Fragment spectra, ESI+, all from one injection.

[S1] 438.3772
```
85.101 : 0.29 C6H13+
89.059 : 1.00
133.085 : 0.74
177.111 : 0.14
195.121 : 0.04
227.199 : 0.05 C14H27O2+
239.148 : 0.45 C10H23O6+ loss of C13H29N
246.998 : 0.03
421.351 : 0.17 C23H49O6+ loss of NH3
```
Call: Likely formula C23H48O6 ([M+NH4]+, ion C23H52NO6+). Class: Organooxygen compounds. Estimated probability 0.98. Observed at 11.0 min.
Structure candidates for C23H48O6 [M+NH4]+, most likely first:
- 2-[2-[2-[2-(2-tridecoxyethoxy)ethoxy]ethoxy]ethoxy]ethanol, CCCCCCCCCCCCCOCCOCCOCCOCCOCCO (0.30)
- other (0.70)

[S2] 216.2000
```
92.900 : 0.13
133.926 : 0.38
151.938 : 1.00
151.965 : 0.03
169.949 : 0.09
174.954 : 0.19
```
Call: No confident match or formula. Observed at 11.0 min.

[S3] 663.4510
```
327.077 : 0.26
383.139 : 0.42 C22H24O4P+
439.201 : 0.59 C26H32O4P+
495.264 : 1.00 C30H40O4P+ loss of C12H24
551.326 : 0.54 C34H48O4P+ loss of C8H16
607.389 : 0.30 C38H56O4P+ loss of C4H8
663.451 : 0.07 C42H64O4P+ precursor
```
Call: [M+H]+, C42H63O4P, CC(C)(C)c1ccc(OP(=O)(Oc2ccc(C(C)(C)C)cc2C(C)(C)C)Oc2ccc(C(C)(C)C)cc2C(C)(C)C)c(C(C)(C)C)c1, Tris(2,4-di-tert-butylphenyl)phosphate [level 2]. Observed at 10.9 min.

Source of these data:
Source given for the study: environmental samples
MS platform: Q Exactive
Study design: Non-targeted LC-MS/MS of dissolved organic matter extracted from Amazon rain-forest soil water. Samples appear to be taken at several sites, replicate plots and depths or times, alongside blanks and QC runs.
Extract: solid phase extraction (PPL), methanol
Method: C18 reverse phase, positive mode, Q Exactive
Material: soil dissolved organic matter
Setting: Amazon rain-forest soil
Data set: Soil DOM
Repository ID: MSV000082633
